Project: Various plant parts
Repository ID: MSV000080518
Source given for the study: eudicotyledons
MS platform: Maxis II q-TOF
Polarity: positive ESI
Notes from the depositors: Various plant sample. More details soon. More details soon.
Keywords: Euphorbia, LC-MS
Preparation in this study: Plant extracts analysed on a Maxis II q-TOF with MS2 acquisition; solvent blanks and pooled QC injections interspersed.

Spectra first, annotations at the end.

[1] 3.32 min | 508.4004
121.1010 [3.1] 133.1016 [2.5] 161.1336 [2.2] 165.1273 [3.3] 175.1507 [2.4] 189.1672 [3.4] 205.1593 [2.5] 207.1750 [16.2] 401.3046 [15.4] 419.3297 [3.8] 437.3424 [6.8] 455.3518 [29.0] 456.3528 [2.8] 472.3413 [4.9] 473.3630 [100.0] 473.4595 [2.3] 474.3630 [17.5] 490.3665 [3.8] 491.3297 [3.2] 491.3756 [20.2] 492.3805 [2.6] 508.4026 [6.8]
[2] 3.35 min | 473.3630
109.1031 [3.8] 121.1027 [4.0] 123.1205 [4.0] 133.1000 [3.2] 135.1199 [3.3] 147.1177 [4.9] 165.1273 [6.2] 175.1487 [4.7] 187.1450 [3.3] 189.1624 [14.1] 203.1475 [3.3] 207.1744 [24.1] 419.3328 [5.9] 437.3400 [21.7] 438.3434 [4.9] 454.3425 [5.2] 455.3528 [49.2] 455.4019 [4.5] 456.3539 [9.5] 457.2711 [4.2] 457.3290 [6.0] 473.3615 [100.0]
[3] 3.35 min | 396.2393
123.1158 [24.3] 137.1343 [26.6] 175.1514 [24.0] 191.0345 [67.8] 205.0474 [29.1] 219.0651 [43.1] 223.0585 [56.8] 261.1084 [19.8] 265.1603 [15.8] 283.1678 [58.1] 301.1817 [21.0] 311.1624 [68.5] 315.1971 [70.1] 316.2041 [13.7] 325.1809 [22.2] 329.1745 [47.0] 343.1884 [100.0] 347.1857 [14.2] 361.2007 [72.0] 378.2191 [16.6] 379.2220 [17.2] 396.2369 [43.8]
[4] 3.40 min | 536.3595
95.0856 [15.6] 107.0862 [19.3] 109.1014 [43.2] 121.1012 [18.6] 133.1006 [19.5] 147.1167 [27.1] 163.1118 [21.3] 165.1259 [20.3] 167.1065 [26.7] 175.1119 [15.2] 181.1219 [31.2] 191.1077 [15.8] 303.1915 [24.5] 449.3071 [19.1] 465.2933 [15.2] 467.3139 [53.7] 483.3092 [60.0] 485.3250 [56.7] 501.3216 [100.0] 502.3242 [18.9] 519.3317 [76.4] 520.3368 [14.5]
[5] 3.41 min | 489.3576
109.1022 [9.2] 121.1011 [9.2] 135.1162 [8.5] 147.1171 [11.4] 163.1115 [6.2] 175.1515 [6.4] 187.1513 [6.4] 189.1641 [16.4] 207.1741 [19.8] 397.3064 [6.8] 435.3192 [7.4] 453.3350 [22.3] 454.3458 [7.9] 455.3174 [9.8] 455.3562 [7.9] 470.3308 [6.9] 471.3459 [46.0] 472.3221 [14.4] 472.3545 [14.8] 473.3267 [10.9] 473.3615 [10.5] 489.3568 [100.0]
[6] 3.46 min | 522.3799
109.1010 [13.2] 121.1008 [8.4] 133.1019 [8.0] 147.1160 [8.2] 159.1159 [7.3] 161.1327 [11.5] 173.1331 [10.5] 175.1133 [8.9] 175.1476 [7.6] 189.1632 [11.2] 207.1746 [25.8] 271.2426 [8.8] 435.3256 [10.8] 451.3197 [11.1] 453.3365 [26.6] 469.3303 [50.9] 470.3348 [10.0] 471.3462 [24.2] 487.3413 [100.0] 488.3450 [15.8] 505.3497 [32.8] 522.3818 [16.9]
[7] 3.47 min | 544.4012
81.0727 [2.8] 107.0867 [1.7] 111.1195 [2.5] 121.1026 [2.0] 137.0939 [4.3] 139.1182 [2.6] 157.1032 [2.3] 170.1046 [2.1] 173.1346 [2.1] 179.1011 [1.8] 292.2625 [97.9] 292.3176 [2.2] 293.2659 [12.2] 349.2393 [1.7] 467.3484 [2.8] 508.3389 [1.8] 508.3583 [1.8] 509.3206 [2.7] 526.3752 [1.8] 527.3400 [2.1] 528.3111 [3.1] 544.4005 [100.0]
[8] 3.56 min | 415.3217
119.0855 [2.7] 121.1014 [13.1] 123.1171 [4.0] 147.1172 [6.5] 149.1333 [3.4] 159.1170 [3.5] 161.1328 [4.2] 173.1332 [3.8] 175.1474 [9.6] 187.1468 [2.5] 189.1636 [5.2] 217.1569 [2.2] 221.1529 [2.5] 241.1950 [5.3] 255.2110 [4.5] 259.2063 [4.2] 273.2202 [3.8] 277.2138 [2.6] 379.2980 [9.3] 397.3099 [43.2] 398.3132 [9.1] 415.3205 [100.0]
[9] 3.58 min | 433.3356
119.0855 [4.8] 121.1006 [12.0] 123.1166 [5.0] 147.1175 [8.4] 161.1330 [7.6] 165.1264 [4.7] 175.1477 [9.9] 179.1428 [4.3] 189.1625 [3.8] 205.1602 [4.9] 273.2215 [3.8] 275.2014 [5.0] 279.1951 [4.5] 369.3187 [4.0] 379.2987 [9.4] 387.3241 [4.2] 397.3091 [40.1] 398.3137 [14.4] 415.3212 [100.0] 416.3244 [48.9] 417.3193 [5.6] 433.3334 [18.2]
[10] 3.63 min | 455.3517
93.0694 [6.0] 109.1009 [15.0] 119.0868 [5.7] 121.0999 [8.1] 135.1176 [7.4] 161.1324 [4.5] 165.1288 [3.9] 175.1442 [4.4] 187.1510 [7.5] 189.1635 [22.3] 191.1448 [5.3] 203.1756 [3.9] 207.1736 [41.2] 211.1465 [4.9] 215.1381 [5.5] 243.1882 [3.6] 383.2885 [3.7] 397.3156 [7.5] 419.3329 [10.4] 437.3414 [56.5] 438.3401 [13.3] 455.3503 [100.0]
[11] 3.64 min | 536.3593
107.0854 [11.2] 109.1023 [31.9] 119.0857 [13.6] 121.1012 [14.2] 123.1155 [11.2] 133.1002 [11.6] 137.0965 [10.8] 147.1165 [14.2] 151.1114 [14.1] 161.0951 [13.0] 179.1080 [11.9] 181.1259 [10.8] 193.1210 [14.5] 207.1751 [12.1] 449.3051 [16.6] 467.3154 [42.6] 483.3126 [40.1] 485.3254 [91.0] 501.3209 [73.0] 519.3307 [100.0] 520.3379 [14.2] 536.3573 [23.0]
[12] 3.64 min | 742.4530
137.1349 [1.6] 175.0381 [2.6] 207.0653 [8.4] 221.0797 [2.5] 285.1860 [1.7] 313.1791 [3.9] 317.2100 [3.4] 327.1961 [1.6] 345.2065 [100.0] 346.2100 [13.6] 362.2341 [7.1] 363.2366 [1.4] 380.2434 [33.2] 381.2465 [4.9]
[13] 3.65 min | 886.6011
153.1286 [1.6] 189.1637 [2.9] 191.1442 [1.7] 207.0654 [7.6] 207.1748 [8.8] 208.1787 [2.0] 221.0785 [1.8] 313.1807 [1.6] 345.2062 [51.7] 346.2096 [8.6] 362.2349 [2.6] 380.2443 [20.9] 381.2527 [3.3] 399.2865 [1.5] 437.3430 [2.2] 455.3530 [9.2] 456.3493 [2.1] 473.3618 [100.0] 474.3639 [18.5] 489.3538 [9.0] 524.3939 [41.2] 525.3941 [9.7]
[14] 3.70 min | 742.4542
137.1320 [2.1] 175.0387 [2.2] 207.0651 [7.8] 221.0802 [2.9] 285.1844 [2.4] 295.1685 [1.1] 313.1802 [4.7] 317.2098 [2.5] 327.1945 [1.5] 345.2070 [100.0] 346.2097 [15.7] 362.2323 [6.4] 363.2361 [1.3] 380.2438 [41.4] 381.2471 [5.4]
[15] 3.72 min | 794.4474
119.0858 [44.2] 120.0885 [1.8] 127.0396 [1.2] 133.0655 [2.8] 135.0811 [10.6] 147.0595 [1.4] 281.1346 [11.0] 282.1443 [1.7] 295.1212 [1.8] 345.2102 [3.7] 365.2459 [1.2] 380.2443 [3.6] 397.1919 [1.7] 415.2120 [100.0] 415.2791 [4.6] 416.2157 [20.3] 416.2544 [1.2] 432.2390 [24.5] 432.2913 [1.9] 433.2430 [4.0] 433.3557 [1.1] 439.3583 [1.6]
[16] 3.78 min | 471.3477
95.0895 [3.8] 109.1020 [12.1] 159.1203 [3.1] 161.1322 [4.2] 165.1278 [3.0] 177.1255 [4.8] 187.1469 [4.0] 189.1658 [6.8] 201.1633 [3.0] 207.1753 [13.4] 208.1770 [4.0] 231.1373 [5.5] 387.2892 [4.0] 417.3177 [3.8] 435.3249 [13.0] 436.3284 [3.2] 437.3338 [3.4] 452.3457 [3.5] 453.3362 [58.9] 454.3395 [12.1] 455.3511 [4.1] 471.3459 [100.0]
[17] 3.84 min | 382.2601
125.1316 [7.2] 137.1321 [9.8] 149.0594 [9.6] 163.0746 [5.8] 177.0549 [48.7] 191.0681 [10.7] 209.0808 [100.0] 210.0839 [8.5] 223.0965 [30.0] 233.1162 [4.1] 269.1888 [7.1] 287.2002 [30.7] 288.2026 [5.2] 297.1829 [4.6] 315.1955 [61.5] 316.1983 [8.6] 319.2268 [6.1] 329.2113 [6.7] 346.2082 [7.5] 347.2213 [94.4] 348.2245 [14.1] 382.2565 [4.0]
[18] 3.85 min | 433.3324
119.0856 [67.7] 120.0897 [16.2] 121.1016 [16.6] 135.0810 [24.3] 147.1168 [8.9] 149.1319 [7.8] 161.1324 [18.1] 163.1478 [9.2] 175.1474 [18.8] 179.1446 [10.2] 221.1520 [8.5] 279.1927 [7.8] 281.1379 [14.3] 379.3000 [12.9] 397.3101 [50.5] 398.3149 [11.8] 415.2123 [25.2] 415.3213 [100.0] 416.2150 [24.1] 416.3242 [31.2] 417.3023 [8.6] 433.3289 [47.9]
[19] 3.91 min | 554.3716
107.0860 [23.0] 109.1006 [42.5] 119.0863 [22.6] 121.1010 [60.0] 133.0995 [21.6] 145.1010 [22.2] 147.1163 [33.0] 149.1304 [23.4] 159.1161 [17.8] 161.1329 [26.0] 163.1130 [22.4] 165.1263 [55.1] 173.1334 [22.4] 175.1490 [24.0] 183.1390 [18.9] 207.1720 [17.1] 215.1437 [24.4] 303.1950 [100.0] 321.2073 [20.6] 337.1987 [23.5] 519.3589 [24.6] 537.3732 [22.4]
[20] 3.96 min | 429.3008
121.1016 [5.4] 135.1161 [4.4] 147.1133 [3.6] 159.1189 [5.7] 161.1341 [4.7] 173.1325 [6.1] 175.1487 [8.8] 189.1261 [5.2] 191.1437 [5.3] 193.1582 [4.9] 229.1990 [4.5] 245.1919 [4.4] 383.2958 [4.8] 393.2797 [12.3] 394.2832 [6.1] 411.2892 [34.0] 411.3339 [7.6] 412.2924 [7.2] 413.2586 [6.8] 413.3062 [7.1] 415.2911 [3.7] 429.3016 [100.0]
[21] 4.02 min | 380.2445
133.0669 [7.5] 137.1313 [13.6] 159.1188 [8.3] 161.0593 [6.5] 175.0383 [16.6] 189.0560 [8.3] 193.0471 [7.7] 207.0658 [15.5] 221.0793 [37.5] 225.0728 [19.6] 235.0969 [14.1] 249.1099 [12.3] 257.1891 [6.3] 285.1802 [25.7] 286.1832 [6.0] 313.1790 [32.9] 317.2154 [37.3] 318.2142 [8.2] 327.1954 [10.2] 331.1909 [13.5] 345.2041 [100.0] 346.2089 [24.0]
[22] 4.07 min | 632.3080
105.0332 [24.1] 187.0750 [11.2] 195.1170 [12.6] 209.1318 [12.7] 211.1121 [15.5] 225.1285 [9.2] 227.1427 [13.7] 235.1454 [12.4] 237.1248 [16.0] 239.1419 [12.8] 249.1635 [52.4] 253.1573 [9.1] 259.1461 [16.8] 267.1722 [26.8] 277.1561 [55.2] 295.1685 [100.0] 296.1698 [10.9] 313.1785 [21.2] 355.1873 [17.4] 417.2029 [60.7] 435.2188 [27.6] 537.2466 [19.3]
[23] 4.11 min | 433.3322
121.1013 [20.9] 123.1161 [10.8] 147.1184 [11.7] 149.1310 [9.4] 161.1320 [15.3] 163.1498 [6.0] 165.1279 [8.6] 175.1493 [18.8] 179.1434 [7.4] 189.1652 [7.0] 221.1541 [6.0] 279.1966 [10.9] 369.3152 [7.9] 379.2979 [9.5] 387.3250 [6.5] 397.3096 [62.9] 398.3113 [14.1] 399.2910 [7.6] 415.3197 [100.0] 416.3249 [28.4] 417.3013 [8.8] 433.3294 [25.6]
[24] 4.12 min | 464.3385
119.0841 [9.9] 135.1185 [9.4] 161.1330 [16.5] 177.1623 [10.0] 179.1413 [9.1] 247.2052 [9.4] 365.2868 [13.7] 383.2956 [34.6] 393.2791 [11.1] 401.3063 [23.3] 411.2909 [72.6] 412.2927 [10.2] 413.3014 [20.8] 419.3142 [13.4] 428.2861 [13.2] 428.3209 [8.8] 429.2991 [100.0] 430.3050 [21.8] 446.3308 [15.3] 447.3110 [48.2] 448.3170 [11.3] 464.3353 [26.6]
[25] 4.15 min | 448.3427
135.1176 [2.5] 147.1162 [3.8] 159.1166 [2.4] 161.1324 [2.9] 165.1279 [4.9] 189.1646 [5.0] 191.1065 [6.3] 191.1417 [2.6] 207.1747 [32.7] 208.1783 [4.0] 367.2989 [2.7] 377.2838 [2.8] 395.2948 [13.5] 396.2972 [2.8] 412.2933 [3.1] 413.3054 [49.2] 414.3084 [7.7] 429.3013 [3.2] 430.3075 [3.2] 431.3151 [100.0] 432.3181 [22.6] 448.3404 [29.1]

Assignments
1 (508.4004): C30H54NO5+; most likely C30H50O5 as [M+NH4]+. No structure assigned. (p = 0.95).
Peak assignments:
- 207.1750 C14H23O+
- 437.3424 C30H45O2+
- 455.3518 C30H47O3+
- 473.3630 C30H49O4+
- 491.3756 C30H51O5+
- 508.4026 C30H54NO5+ precursor
2 (473.3630): Composition C30H49O4+; not identified further.
Peak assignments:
- 165.1273 C11H17O+
- 207.1744 C14H23O+
- 419.3328 C30H43O+
- 455.3528 C30H47O3+
- 473.3615 C30H49O4+ precursor
Ranked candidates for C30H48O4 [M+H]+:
- Triptotriterpenic acid A, CC1(C(=O)O)CC(O)C2(C)CCC3(C)C(=CCC4C5(C)CCC(O)C(C)(C)C5CCC43C)C2C1: 0.08
- Echinocystic acid, CC1(C)CCC2(C(=O)O)C(O)CC3(C)C(=CCC4C5(C)CCC(O)C(C)(C)C5CCC43C)C2C1: 0.03
- none of these: 0.89
3 (396.2393): Not annotated.
4 (536.3595): C30H50NO7+; most likely C30H46O7 as [M+NH4]+. No structure assigned.
Peak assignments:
- 95.0856 C7H11+
- 107.0862 C8H11+
- 109.1014 C8H13+
- 163.1118 C11H15O+
- 167.1065 C10H15O2+
- 175.1119 C12H15O+
- 181.1219 C11H17O2+
- 191.1077 C12H15O2+
- 483.3092 C30H43O5+
- 501.3216 C30H45O6+
- 519.3317 C30H47O7+
5 (489.3576): Composition C30H49O5+; not identified further.
Peak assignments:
- 109.1022 C8H13+
- 163.1115 C11H15O+
- 189.1641 C14H21+
- 207.1741 C14H23O+
- 454.3458 C30H46O3+•
- 455.3174 C29H43O4+
- 471.3459 C30H47O4+
- 472.3545 C30H48O4+•
- 473.3267 C29H45O5+
- 489.3568 C30H49O5+ precursor
6 (522.3799): C30H52NO6+; most likely C30H48O6 as [M+NH4]+. No structure assigned.
Peak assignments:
- 109.1010 C8H13+
- 173.1331 C13H17+
- 175.1133 C12H15O+
- 207.1746 C14H23O+
- 271.2426 C20H31+
- 451.3197 C30H43O3+
- 469.3303 C30H45O4+
- 487.3413 C30H47O5+
- 522.3818 C30H52NO6+ precursor
7 (544.4012): Not annotated.
8 (415.3217): Level 3: related to the [M+H-2H2O]+ ion of a known compound, CC(CCC(=O)O)C1CCC2C3C(O)C(C)C4CC(O)CCC4(C)C3CC(O)C12C, with +C2H4 (+28.0313 Da). (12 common, 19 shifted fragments) That gives C27H43O3+. The formula is firmer than the structure. May be an in-source fragment of 9.
Peak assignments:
- 119.0855 C9H11+
- 173.1332 C13H17+
- 189.1636 C14H21+
- 241.1950 C18H25+
- 255.2110 C19H27+
- 397.3099 C27H41O2+
- 415.3205 C27H43O3+ precursor
9 (433.3356): Composition C27H45O4+; not identified further. (p = 1.00).
Peak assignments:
- 119.0855 C9H11+
- 179.1428 C12H19O+
- 205.1602 C14H21O+
- 275.2014 C18H27O2+
- 279.1951 C17H27O3+
- 369.3187 C26H41O+
- 379.2987 C27H39O+
- 397.3091 C27H41O2+
- 415.3212 C27H43O3+
- 433.3334 C27H45O4+ precursor
10 (455.3517): Composition C30H47O3+; not identified further.
Peak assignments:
- 93.0694 C7H9+
- 109.1009 C8H13+
- 119.0868 C9H11+
- 165.1288 C11H17O+
- 189.1635 C14H21+
- 191.1448 C13H19O+
- 419.3329 C30H43O+
- 437.3414 C30H45O2+
- 455.3503 C30H47O3+ precursor
Ranked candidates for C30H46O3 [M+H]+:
- Elemonic acid, CC(C)=CCCC(C(=O)O)C1CCC2(C)C3=C(CCC12C)C1(C)CCC(=O)C(C)(C)C1CC3: 0.13
- none of these: 0.87
11 (536.3593): C30H50NO7+; most likely C30H46O7 as [M+NH4]+. No structure assigned. (p = 0.97).
Peak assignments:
- 107.0854 C8H11+
- 109.1023 C8H13+
- 119.0857 C9H11+
- 137.0965 C9H13O+
- 151.1114 C10H15O+
- 179.1080 C11H15O2+
- 207.1751 C14H23O+
- 483.3126 C30H43O5+
- 501.3209 C30H45O6+
- 519.3307 C30H47O7+
- 536.3573 C30H50NO7+ precursor
12 (742.4530): No annotation.
13 (886.6011): No confident match or formula.
14 (742.4542): Unknown.
15 (794.4474): No confident match or formula.
16 (471.3477): Composition C30H47O4+; not identified further. (p = 1.00).
Peak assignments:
- 109.1020 C8H13+
- 165.1278 C11H17O+
- 189.1658 C14H21+
- 201.1633 C15H21+
- 207.1753 C14H23O+
- 231.1373 C15H19O2+
- 387.2892 C25H39O3+
- 417.3177 C30H41O+
- 435.3249 C30H43O2+
- 453.3362 C30H45O3+
- 471.3459 C30H47O4+ precursor
17 (382.2601): C21H36NO5+; most likely C21H32O5 as [M+NH4]+. No structure assigned. (p = 0.99).
Peak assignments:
- 137.1321 C10H17+
- 149.0594 C9H9O2+
- 177.0549 C10H9O3+
- 209.0808 C11H13O4+
- 223.0965 C12H15O4+
- 287.2002 C19H27O2+
- 315.1955 C20H27O3+
- 319.2268 C20H31O3+
- 329.2113 C21H29O3+
- 347.2213 C21H31O4+
- 382.2565 C21H36NO5+ precursor
18 (433.3324): Composition C27H45O4+; not identified further. (p = 1.00).
Peak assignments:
- 119.0856 C9H11+
- 135.0810 C9H11O+
- 179.1446 C12H19O+
- 379.3000 C27H39O+
- 397.3101 C27H41O2+
- 415.3213 C27H43O3+
- 417.3023 C26H41O4+
- 433.3289 C27H45O4+ precursor
19 (554.3716): Composition C30H52NO8+; not identified further.
Peak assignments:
- 107.0860 C8H11+
- 109.1006 C8H13+
- 119.0863 C9H11+
- 145.1010 C11H13+
- 163.1130 C11H15O+
- 173.1334 C13H17+
- 183.1390 C11H19O2+
- 215.1437 C15H19O+
- 303.1950 C19H27O3+
- 321.2073 C19H29O4+
- 519.3589 C30H49NO6+•
20 (429.3008): Composition C27H41O4+; not identified further.
Peak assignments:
- 173.1325 C13H17+
- 191.1437 C13H19O+
- 193.1582 C13H21O+
- 245.1919 C17H25O+
- 383.2958 C26H39O2+
- 393.2797 C27H37O2+
- 411.2892 C27H39O3+
- 429.3016 C27H41O4+ precursor
21 (380.2445): No annotation.
22 (632.3080): Composition C33H46NO11+; not identified further. Class: Prenol lipids.
Peak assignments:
- 105.0332 C7H5O+
- 187.0750 C12H11O2+
- 195.1170 C15H15+
- 211.1121 C15H15O+
- 225.1285 C16H17O+
- 227.1427 C16H19O+
- 249.1635 C19H21+
- 295.1685 C20H23O2+
- 417.2029 C19H31NO9+•
- 435.2188 C27H31O5+
23 (433.3322): Composition C27H45O4+; not identified further. (p = 1.00).
Peak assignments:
- 165.1279 C11H17O+
- 179.1434 C12H19O+
- 189.1652 C14H21+
- 221.1541 C14H21O2+
- 279.1966 C17H27O3+
- 369.3152 C26H41O+
- 387.3250 C26H43O2+
- 397.3096 C27H41O2+
- 399.2910 C26H39O3+
- 415.3197 C27H43O3+
- 417.3013 C26H41O4+
- 433.3294 C27H45O4+ precursor
24 (464.3385): Composition C27H46NO5+; not identified further.
Peak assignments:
- 247.2052 C17H27O+
- 365.2868 C26H37O+
- 383.2956 C26H39O2+
- 393.2791 C27H37O2+
- 401.3063 C26H41O3+
- 411.2909 C27H39O3+
- 429.2991 C27H41O4+
- 446.3308 C27H44NO4+
- 447.3110 C27H43O5+
- 464.3353 C27H46NO5+ precursor
25 (448.3427): Composition C27H46NO4+; not identified further. (p = 0.99).
Peak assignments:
- 165.1279 C11H17O+
- 189.1646 C14H21+
- 191.1065 C12H15O2+
- 207.1747 C14H23O+
- 395.2948 C27H39O2+
- 413.3054 C27H41O3+
- 431.3151 C27H43O4+
- 448.3404 C27H46NO4+ precursor
